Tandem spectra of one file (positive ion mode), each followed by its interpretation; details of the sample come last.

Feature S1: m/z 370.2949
370.2968 / 63.6 <precursor> | 312.2539 / 5.9 <C18H34NO3+ (loss of C3H6O)> | 286.1145 / 5.3 | 270.2431 / 14.2 <C16H32NO2+ (loss of C5H8O2)> | 178.0585 / 7.6 | 177.0551 / 6.1 | 118.0499 / 100.0 <C4H8NO3+> | 100.0759 / 4.6 <C5H10NO+> | 72.0447 / 28.8 <C3H6NO+>
-> Ion formula probably C21H40NO4+. Retention 4.9 min.

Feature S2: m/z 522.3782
522.3796 / 26.1 <precursor> | 362.3055 / 100.0 <C23H40NO2+ (loss of C7H12O4)> | 214.1439 / 5.7 <C11H20NO3+> | 196.1331 / 6.9 <C11H18NO2+> | 192.1384 / 5.4 <C12H18NO+> | 191.1790 / 4.5 <C14H23+> | 166.1227 / 29.7 <C10H16NO+> | 154.1228 / 20.7 <C9H16NO+> | 138.1276 / 7.3 <C9H16N+> | 135.1169 / 4.4 <C10H15+> | 121.1010 / 6.5 <C9H13+> | 109.1012 / 5.6 <C8H13+> | 95.0855 / 10.9 <C7H11+> | 81.0700 / 5.0 <C6H9+> | 67.0546 / 6.0 <C5H7+>
-> Composition C30H52NO6+; not identified further. Retention 4.9 min.

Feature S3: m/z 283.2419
283.2424 / 100.0 <precursor> | 253.2725 / 2.7 | 241.1951 / 3.0 <C18H25+ (loss of C3H6)> | 227.1792 / 6.3 <C17H23+ (loss of C4H8)> | 213.1633 / 7.8 <C16H21+ (loss of C5H10)> | 201.1635 / 8.3 <C15H21+ (loss of C6H10)> | 199.1484 / 9.2 <C15H19+ (loss of C6H12)> | 187.1479 / 8.2 <C14H19+ (loss of C7H12)> | 185.1326 / 16.3 <C14H17+ (loss of C7H14)> | 173.1327 / 3.5 <C13H17+ (loss of C8H14)> | 171.1171 / 17.0 <C13H15+ (loss of C8H16)> | 161.1322 / 2.9 <C12H17+ (loss of C9H14)> | 159.1172 / 7.5 <C12H15+ (loss of C9H16)> | 157.1013 / 7.6 <C12H13+ (loss of C9H18)> | 149.1323 / 2.6 <C11H17+ (loss of C10H14)> | 147.1173 / 4.2 <C11H15+ (loss of C10H16)> | 145.1014 / 13.8 <C11H13+ (loss of C10H18)> | 143.0857 / 6.0 <C11H11+ (loss of C10H20)> | 135.1167 / 3.2 <C10H15+ (loss of C11H16)> | 133.1012 / 6.0 <C10H13+ (loss of C11H18)> | 131.0855 / 10.6 <C10H11+ (loss of C11H20)> | 129.0700 / 4.1 <C10H9+ (loss of C11H22)> | 121.1014 / 4.7 <C9H13+ (loss of C12H18)> | 119.0855 / 3.8 <C9H11+ (loss of C12H20)> | 117.0700 / 4.0 <C9H9+ (loss of C12H22)> | 109.1010 / 3.5 <C8H13+ (loss of C13H18)> | 107.0854 / 3.1 <C8H11+ (loss of C13H20)> | 105.0698 / 3.2 <C8H9+ (loss of C13H22)> | 95.0857 / 7.6 <C7H11+ (loss of C14H20)> | 93.0698 / 4.0 <C7H9+ (loss of C14H22)> | 83.0856 / 2.8 <C6H11+> | 81.0700 / 7.8 <C6H9+> | 79.0544 / 3.0 <C6H7+> | 69.0702 / 4.3 <C5H9+> | 67.0546 / 5.2 <C5H7+> | 55.0546 / 3.1 <C4H7+>
-> Composition C21H31+; not identified further. Retention 4.9 min.

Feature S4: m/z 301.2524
301.2526 / 98.1 <precursor> | 283.2421 / 19.3 <C21H31+ (loss of H2O)> | 201.1637 / 7.8 <C15H21+ (loss of C6H12O)> | 187.1481 / 10.1 <C14H19+ (loss of C7H14O)> | 185.1325 / 9.5 <C14H17+ (loss of C7H16O)> | 175.1482 / 9.4 <C13H19+ (loss of C8H14O)> | 173.1324 / 8.7 <C13H17+ (loss of C8H16O)> | 171.1167 / 10.7 <C13H15+ (loss of C8H18O)> | 161.1324 / 11.8 <C12H17+ (loss of C9H16O)> | 159.1169 / 9.1 <C12H15+ (loss of C9H18O)> | 149.0961 / 8.9 <C10H13O+ (loss of C11H20)> | 147.1168 / 13.5 <C11H15+ (loss of C10H18O)> | 145.1011 / 15.4 <C11H13+ (loss of C10H20O)> | 137.1324 / 19.1 <C10H17+ (loss of C11H16O)> | 135.1167 / 13.0 <C10H15+ (loss of C11H18O)> | 135.0803 / 9.5 <C9H11O+ (loss of C12H22)> | 133.1011 / 17.9 <C10H13+ (loss of C11H20O)> | 131.0854 / 16.8 <C10H11+ (loss of C11H22O)> | 123.1167 / 30.6 <C9H15+ (loss of C12H18O)> | 121.1011 / 20.4 <C9H13+ (loss of C12H20O)> | 121.0648 / 12.5 <C8H9O+ (loss of C13H24)> | 119.0855 / 16.3 <C9H11+ (loss of C12H22O)> | 117.0697 / 7.9 <C9H9+ (loss of C12H24O)> | 109.1011 / 39.8 <C8H13+ (loss of C13H20O)> | 107.0855 / 11.7 <C8H11+ (loss of C13H22O)> | 105.0698 / 14.1 <C8H9+ (loss of C13H24O)> | 95.0855 / 100.0 <C7H11+> | 95.0491 / 9.8 <C6H7O+> | 93.0698 / 15.5 <C7H9+> | 91.0542 / 11.0 <C7H7+> | 83.0856 / 8.3 <C6H11+> | 81.0700 / 96.4 <C6H9+> | 81.0336 / 39.5 <C5H5O+> | 79.0544 / 10.7 <C6H7+> | 69.0701 / 8.8 <C5H9+> | 67.0545 / 71.9 <C5H7+>
-> Composition C21H33O+; not identified further. Retention 4.9 min.

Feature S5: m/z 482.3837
482.3846 / 23.2 <precursor> | 382.3320 / 5.0 <C23H44NO3+ (loss of C5H8O2)> | 364.3213 / 100.0 <C23H42NO2+ (loss of C5H10O3)> | 346.3106 / 9.2 <C23H40NO+ (loss of C5H12O4)> | 322.2743 / 6.1 <C20H36NO2+ (loss of C8H16O3)> | 166.1228 / 31.9 <C10H16NO+> | 154.1227 / 14.5 <C9H16NO+> | 138.1279 / 4.8 <C9H16N+>
-> Ion formula probably C28H52NO5+. Retention 4.8 min.

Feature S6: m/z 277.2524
277.2524 / 45.6 <precursor> | 259.2426 / 13.3 <C19H31+ (loss of H2O)> | 233.1306 / 7.1 | 203.1795 / 5.7 | 189.1637 / 9.6 <C14H21+ (loss of C5H12O)> | 177.1640 / 10.0 <C13H21+ (loss of C6H12O)> | 175.1480 / 11.8 <C13H19+ (loss of C6H14O)> | 163.1481 / 10.9 <C12H19+ (loss of C7H14O)> | 161.1325 / 9.0 <C12H17+ (loss of C7H16O)> | 151.1485 / 7.5 <C11H19+ (loss of C8H14O)> | 149.1326 / 8.9 <C11H17+ (loss of C8H16O)> | 147.1166 / 14.6 <C11H15+ (loss of C8H18O)> | 137.1326 / 17.4 <C10H17+ (loss of C9H16O)> | 137.0595 / 5.7 | 135.1166 / 19.4 <C10H15+ (loss of C9H18O)> | 133.1012 / 10.0 <C10H13+ (loss of C9H20O)> | 123.1168 / 31.3 <C9H15+ (loss of C10H18O)> | 121.1012 / 24.0 <C9H13+ (loss of C10H20O)> | 119.0858 / 9.7 <C9H11+ (loss of C10H22O)> | 109.1012 / 50.4 <C8H13+ (loss of C11H20O)> | 107.0855 / 19.5 <C8H11+ (loss of C11H22O)> | 105.0698 / 9.1 <C8H9+ (loss of C11H24O)> | 97.1013 / 6.9 <C7H13+ (loss of C12H20O)> | 95.0856 / 87.8 <C7H11+ (loss of C12H22O)> | 95.0491 / 4.6 | 93.0699 / 19.3 <C7H9+ (loss of C12H24O)> | 91.0542 / 6.1 <C7H7+ (loss of C12H26O)> | 83.0857 / 13.1 <C6H11+ (loss of C13H22O)> | 81.0701 / 100.0 <C6H9+ (loss of C13H24O)> | 81.0335 / 5.7 | 79.0544 / 9.6 <C6H7+ (loss of C13H26O)> | 71.0858 / 5.6 | 71.0494 / 5.3 | 69.0702 / 10.7 <C5H9+> | 67.0546 / 59.8 <C5H7+> | 55.0546 / 5.0
-> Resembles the [M+H-H2O]+ spectrum of FA 20:2 (m/z 291.2682); the precursor differs by -CH2. Ion formula C19H33O+. The link is tentative. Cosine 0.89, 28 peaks. Retention 4.9 min.

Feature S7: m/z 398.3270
238.2531 / 100.0 <C16H32N+ (loss of C7H12O4)> | 123.1169 / 4.4 <C9H15+> | 109.1011 / 11.4 <C8H13+> | 97.1012 / 4.6 <C7H13+> | 95.0856 / 13.2 <C7H11+> | 83.0857 / 6.4 <C6H11+> | 81.0701 / 11.9 <C6H9+> | 69.0702 / 6.6 <C5H9+> | 67.0547 / 6.9 <C5H7+>
-> Composition C23H44NO4+; not identified further. Retention 4.9 min.

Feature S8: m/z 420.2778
420.2784 / 49.3 <precursor> | 362.2373 / 8.1 <C18H36NO4S+ (loss of C3H6O)> | 320.2257 / 15.1 <C16H34NO3S+ (loss of C5H8O2)> | 208.0647 / 4.6 <C7H14NO4S+> | 168.0326 / 100.0 <C4H10NO4S+> | 166.0536 / 4.2 <C5H12NO3S+> | 126.0221 / 5.6 <C2H8NO3S+> | 86.0604 / 4.1 <C4H8NO+> | 83.0493 / 16.5 <C5H7O+>
-> Composition C21H42NO5S+; not identified further. Retention 4.8 min.

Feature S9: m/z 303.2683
303.2686 / 100.0 <precursor> | 285.2580 / 44.8 <C21H33+ (loss of H2O)> | 189.1636 / 9.2 <C14H21+ (loss of C7H14O)> | 187.1488 / 11.3 <C14H19+ (loss of C7H16O)> | 180.1020 / 19.0 | 175.1482 / 9.4 <C13H19+ (loss of C8H16O)> | 173.1325 / 13.1 <C13H17+ (loss of C8H18O)> | 163.1485 / 8.1 <C12H19+ (loss of C9H16O)> | 161.1325 / 10.5 <C12H17+ (loss of C9H18O)> | 159.1168 / 17.6 <C12H15+ (loss of C9H20O)> | 149.1324 / 9.1 <C11H17+ (loss of C10H18O)> | 147.1167 / 16.3 <C11H15+ (loss of C10H20O)> | 145.1013 / 20.9 <C11H13+ (loss of C10H22O)> | 135.1169 / 20.2 <C10H15+ (loss of C11H20O)> | 133.1013 / 23.2 <C10H13+ (loss of C11H22O)> | 131.0856 / 13.0 <C10H11+ (loss of C11H24O)> | 123.1168 / 8.5 <C9H15+ (loss of C12H20O)> | 123.0806 / 8.0 <C8H11O+ (loss of C13H24)> | 121.1012 / 36.2 <C9H13+ (loss of C12H22O)> | 119.0856 / 20.4 <C9H11+ (loss of C12H24O)> | 109.1012 / 24.0 <C8H13+ (loss of C13H22O)> | 107.0855 / 15.8 <C8H11+ (loss of C13H24O)> | 105.0700 / 15.2 <C8H9+ (loss of C13H26O)> | 97.1013 / 12.5 <C7H13+> | 95.0856 / 42.3 <C7H11+> | 95.0493 / 8.9 <C6H7O+> | 93.0700 / 22.5 <C7H9+> | 91.0544 / 15.0 <C7H7+> | 83.0857 / 17.2 <C6H11+> | 81.0701 / 35.5 <C6H9+> | 81.0337 / 24.2 <C5H5O+> | 79.0544 / 11.2 <C6H7+> | 69.0703 / 18.5 <C5H9+> | 67.0546 / 25.7 <C5H7+> | 57.0703 / 9.8 <C4H9+> | 55.0547 / 8.3 <C4H7+>
-> Composition C21H35O+; not identified further. Retention 4.8 min.

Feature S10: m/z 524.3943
524.3933 / 16.5 <precursor> | 506.3819 / 5.0 | 406.3320 / 100.0 <C25H44NO3+ (loss of C5H10O3)> | 388.3206 / 6.4 <C25H42NO2+ (loss of C5H12O4)> | 222.1485 / 14.6 <C13H20NO2+> | 217.1956 / 11.3 <C16H25+> | 214.1436 / 16.0 <C11H20NO3+> | 210.1492 / 6.1 <C12H20NO2+> | 196.1332 / 14.3 <C11H18NO2+> | 166.1228 / 70.9 <C10H16NO+> | 154.1229 / 27.0 <C9H16NO+> | 152.1070 / 5.6 <C9H14NO+> | 138.1278 / 8.2 <C9H16N+> | 133.1010 / 5.5 <C10H13+> | 119.0856 / 5.4 <C9H11+> | 109.1012 / 5.4 <C8H13+> | 95.0856 / 7.6 <C7H11+> | 93.0702 / 4.5 <C7H9+> | 81.0702 / 7.7 <C6H9+>
-> Composition C30H54NO6+; not identified further. Retention 4.8 min.

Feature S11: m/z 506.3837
506.3858 / 14.1 <precursor> | 406.3318 / 100.0 <C25H44NO3+ (loss of C5H8O2)> | 403.2506 / 6.5 | 388.3209 / 16.1 <C25H42NO2+ (loss of C5H10O3)> | 222.1489 / 9.8 <C13H20NO2+> | 217.1952 / 11.5 <C16H25+> | 214.1439 / 25.8 <C11H20NO3+> | 210.1496 / 4.6 <C12H20NO2+> | 196.1331 / 20.3 <C11H18NO2+> | 166.1227 / 57.4 <C10H16NO+> | 154.1227 / 24.2 <C9H16NO+> | 138.1277 / 7.4 <C9H16N+> | 133.1014 / 6.3 <C10H13+> | 121.1010 / 4.6 <C9H13+> | 119.0856 / 6.1 <C9H11+> | 109.1012 / 4.6 <C8H13+> | 101.0598 / 4.1 <C5H9O2+> | 95.0856 / 8.5 <C7H11+> | 93.0700 / 4.7 <C7H9+> | 91.0543 / 4.5 <C7H7+> | 81.0701 / 5.9 <C6H9+> | 67.0546 / 5.7 <C5H7+>
-> Composition C30H52NO5+; not identified further. Retention 4.8 min.

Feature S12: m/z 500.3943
500.3953 / 20.5 <precursor> | 382.3320 / 68.4 <C23H44NO3+ (loss of C5H10O3)> | 364.3214 / 100.0 <C23H42NO2+ (loss of C5H12O4)> | 166.1230 / 4.9 <C10H16NO+> | 154.1229 / 22.8 <C9H16NO+>
-> Likely formula C28H53NO6 ([M+H]+, ion C28H54NO6+). Retention 4.8 min.

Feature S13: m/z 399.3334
399.3328 / 100.0 <precursor> | 382.3077 / 13.5 <C21H40N3O3+ (loss of NH3)> | 381.3186 / 9.5 | 340.2851 / 14.5 <C20H38NO3+ (loss of CH5N3)> | 310.9210 / 5.3 | 211.0137 / 4.4 | 196.0055 / 4.9 | 190.9212 / 5.5 | 189.1242 / 11.2 <C8H17N2O3+> | 175.1194 / 9.5 <C6H15N4O2+> | 172.1324 / 4.8 <C9H18NO2+> | 158.0930 / 28.2 <C6H12N3O2+> | 130.0979 / 4.4 <C5H12N3O+> | 130.0868 / 10.1 <C6H12NO2+> | 116.0707 / 16.7 <C5H10NO2+> | 115.0868 / 6.6 <C5H11N2O+> | 113.0711 / 4.7 <C5H9N2O+> | 112.0871 / 9.3 <C5H10N3+> | 107.0858 / 5.8 <C8H11+> | 95.0852 / 4.2 <C7H11+> | 84.0809 / 10.8 <C5H10N+> | 81.0701 / 5.8 <C6H9+> | 72.0814 / 4.9 <C4H10N+> | 71.0860 / 4.0 <C5H11+> | 70.0654 / 17.8 <C4H8N+> | 69.0702 / 4.0 <C5H9+> | 57.0704 / 6.2 <C4H9+> | 54.9033 / 3.7 | 50.9841 / 3.4
-> Likely formula C21H42N4O3 ([M+H]+, ion C21H43N4O3+). Retention 4.8 min.

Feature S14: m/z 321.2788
321.2790 / 36.3 <precursor> | 303.2683 / 17.0 <C21H35O+ (loss of H2O)> | 285.2580 / 9.6 <C21H33+ (loss of 2 H2O)> | 189.1643 / 6.5 <C14H21+ (loss of C7H16O2)> | 175.1483 / 7.1 <C13H19+ (loss of C8H18O2)> | 163.1483 / 12.8 <C12H19+ (loss of C9H18O2)> | 161.1326 / 10.4 <C12H17+ (loss of C9H20O2)> | 159.1169 / 6.2 <C12H15+ (loss of C9H22O2)> | 149.1327 / 14.1 <C11H17+ (loss of C10H20O2)> | 147.1169 / 14.6 <C11H15+ (loss of C10H22O2)> | 145.1012 / 8.5 <C11H13+ (loss of C10H24O2)> | 137.1324 / 12.7 <C10H17+ (loss of C11H20O2)> | 135.1168 / 26.7 <C10H15+ (loss of C11H22O2)> | 133.1012 / 22.3 <C10H13+ (loss of C11H24O2)> | 131.0855 / 7.7 <C10H11+ (loss of C11H26O2)> | 123.1169 / 27.3 <C9H15+ (loss of C12H22O2)> | 121.1012 / 45.5 <C9H13+> | 119.0855 / 19.7 <C9H11+> | 113.0598 / 33.3 <C6H9O2+> | 109.1013 / 57.3 <C8H13+> | 107.0855 / 27.3 <C8H11+> | 105.0700 / 13.1 <C8H9+> | 97.1012 / 14.3 <C7H13+> | 97.0649 / 6.8 <C6H9O+> | 95.0856 / 100.0 <C7H11+> | 95.0492 / 9.1 <C6H7O+> | 93.0699 / 33.0 <C7H9+> | 91.0543 / 15.9 <C7H7+> | 87.0442 / 27.0 <C4H7O2+> | 83.0857 / 21.2 <C6H11+> | 81.0701 / 93.0 <C6H9+> | 81.0337 / 14.3 <C5H5O+> | 79.0544 / 19.7 <C6H7+> | 69.0702 / 22.1 <C5H9+> | 67.0546 / 56.4 <C5H7+> | 55.0548 / 13.2 <C4H7+>
-> Composition C21H37O2+; not identified further. Retention 4.8 min.

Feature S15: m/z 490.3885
490.3896 / 31.1 <precursor> | 214.1438 / 100.0 <C11H20NO3+> | 196.1332 / 96.8 <C11H18NO2+> | 154.1227 / 10.9 <C9H16NO+>
-> Composition C30H52NO4+; not identified further. Retention 4.8 min.

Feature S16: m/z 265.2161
265.2164 / 100.0 <precursor> | 247.2059 / 7.9 <C17H27O+ (loss of H2O)> | 147.1169 / 7.2 <C11H15+ (loss of C6H14O2)> | 145.1008 / 5.3 <C11H13+ (loss of C6H16O2)> | 135.1167 / 11.5 <C10H15+ (loss of C7H14O2)> | 133.1012 / 8.3 <C10H13+ (loss of C7H16O2)> | 131.0854 / 4.4 <C10H11+ (loss of C7H18O2)> | 123.1169 / 9.5 <C9H15+ (loss of C8H14O2)> | 123.0796 / 3.4 <C8H11O+ (loss of C9H18O)> | 121.1009 / 24.9 <C9H13+ (loss of C8H16O2)> | 119.0856 / 12.9 <C9H11+ (loss of C8H18O2)> | 113.0599 / 14.7 <C6H9O2+ (loss of C11H20)> | 109.1012 / 28.4 <C8H13+ (loss of C9H16O2)> | 109.0646 / 3.6 <C7H9O+ (loss of C10H20O)> | 107.0855 / 23.9 <C8H11+ (loss of C9H18O2)> | 107.0492 / 3.3 <C7H7O+ (loss of C10H22O)> | 105.0697 / 12.8 <C8H9+ (loss of C9H20O2)> | 97.1013 / 9.4 <C7H13+ (loss of C10H16O2)> | 97.0647 / 4.4 <C6H9O+ (loss of C11H20O)> | 95.0856 / 73.0 <C7H11+ (loss of C10H18O2)> | 95.0492 / 8.1 <C6H7O+ (loss of C11H22O)> | 93.0700 / 39.4 <C7H9+ (loss of C10H20O2)> | 91.0543 / 19.3 <C7H7+ (loss of C10H22O2)> | 87.0442 / 23.9 <C4H7O2+ (loss of C13H22)> | 85.0651 / 3.4 <C5H9O+ (loss of C12H20O)> | 83.0857 / 22.1 <C6H11+ (loss of C11H18O2)> | 83.0493 / 9.3 <C5H7O+ (loss of C12H22O)> | 81.0701 / 79.1 <C6H9+ (loss of C11H20O2)> | 81.0337 / 21.8 <C5H5O+ (loss of C12H24O)> | 79.0545 / 30.9 <C6H7+ (loss of C11H22O2)> | 71.0494 / 6.6 <C4H7O+ (loss of C13H22O)> | 69.0702 / 21.9 <C5H9+ (loss of C12H20O2)> | 69.0338 / 7.5 <C4H5O+ (loss of C13H24O)> | 67.0546 / 64.9 <C5H7+ (loss of C12H22O2)> | 57.0339 / 3.2 <C3H5O+> | 55.0547 / 22.3 <C4H7+>
-> Composition C17H29O2+; not identified further. Retention 4.9 min.

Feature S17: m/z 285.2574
285.2578 / 100.0 <precursor> | 262.9297 / 2.8 | 248.2110 / 2.9 | 229.1947 / 2.8 <C17H25+ (loss of C4H8)> | 215.1800 / 5.4 <C16H23+ (loss of C5H10)> | 203.1794 / 10.0 <C15H23+ (loss of C6H10)> | 201.1639 / 7.0 <C15H21+ (loss of C6H12)> | 189.1635 / 7.7 <C14H21+ (loss of C7H12)> | 187.1482 / 11.5 <C14H19+ (loss of C7H14)> | 175.1482 / 5.5 <C13H19+ (loss of C8H14)> | 173.1324 / 16.1 <C13H17+ (loss of C8H16)> | 163.1487 / 3.5 <C12H19+ (loss of C9H14)> | 161.1325 / 6.9 <C12H17+ (loss of C9H16)> | 159.1173 / 10.9 <C12H15+ (loss of C9H18)> | 154.1223 / 3.5 | 149.1326 / 4.3 <C11H17+ (loss of C10H16)> | 147.1167 / 8.8 <C11H15+ (loss of C10H18)> | 145.1012 / 17.5 <C11H13+ (loss of C10H20)> | 137.1325 / 3.3 <C10H17+ (loss of C11H16)> | 135.1169 / 9.1 <C10H15+ (loss of C11H18)> | 133.1011 / 15.8 <C10H13+ (loss of C11H20)> | 131.0856 / 11.9 <C10H11+ (loss of C11H22)> | 123.1166 / 3.9 <C9H15+ (loss of C12H18)> | 121.1011 / 14.7 <C9H13+ (loss of C12H20)> | 119.0856 / 9.7 <C9H11+ (loss of C12H22)> | 117.0696 / 3.5 <C9H9+ (loss of C12H24)> | 109.1012 / 6.0 <C8H13+ (loss of C13H20)> | 107.0855 / 6.5 <C8H11+ (loss of C13H22)> | 105.0699 / 10.1 <C8H9+ (loss of C13H24)> | 95.0855 / 14.9 <C7H11+ (loss of C14H22)> | 93.0698 / 6.4 <C7H9+ (loss of C14H24)> | 91.0542 / 5.0 <C7H7+ (loss of C14H26)> | 81.0701 / 9.9 <C6H9+> | 79.0544 / 4.7 <C6H7+> | 69.0703 / 4.8 <C5H9+> | 67.0546 / 8.0 <C5H7+>
-> Composition C21H33+; not identified further. Retention 4.8 min.

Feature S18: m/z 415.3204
415.3221 / 15.1 <precursor> | 397.3102 / 100.0 <C27H41O2+ (loss of H2O)> | 371.7946 / 4.9 | 353.7626 / 5.4 | 255.2119 / 6.4 | 241.1948 / 5.2 <C18H25+ (loss of C9H18O3)> | 227.1790 / 8.1 <C17H23+ (loss of C10H20O3)> | 213.1635 / 7.9 <C16H21+> | 187.1497 / 6.0 | 173.1326 / 5.9 <C13H17+> | 167.9660 / 4.1 | 159.1170 / 10.0 <C12H15+> | 147.1169 / 6.1 <C11H15+> | 145.1011 / 14.6 <C11H13+> | 135.1169 / 5.4 <C10H15+> | 133.1011 / 6.4 <C10H13+> | 131.0858 / 4.5 <C10H11+> | 119.0856 / 53.2 <C9H11+> | 115.0869 / 9.3 | 109.1012 / 5.0 <C8H13+> | 107.0854 / 4.6 <C8H11+> | 105.0702 / 5.2 <C8H9+> | 96.0810 / 4.4 | 95.0856 / 9.8 <C7H11+> | 93.0703 / 6.9 <C7H9+> | 81.0700 / 7.6 <C6H9+> | 70.0654 / 5.8
-> Composition C27H43O3+; not identified further. Retention 5.0 min.
Chance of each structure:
  CC(CCCC(C)C1CCC2C3=CC=C4CC(O)CCC4(C)C3CCC21C)C(=O)O as [M+H]+ (0.07)
  trihydroxycholestanoic acid, CC(CCCC(C)C1CCC2C3C(O)CC4CC(O)CCC4(C)C3CC(O)C12C)C(=O)O as [M+H-2H2O]+ (0.05)
  not listed (0.88)

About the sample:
Source: Homo sapiens
Acquired on: Q Exactive
Sample metadata: time: 14 days after diet start; treatment: Rox diet; material: feces; clinical group: rheumatoid arthritis
Study: Pilot Data - Human Rheumatoid arthritis
Accession: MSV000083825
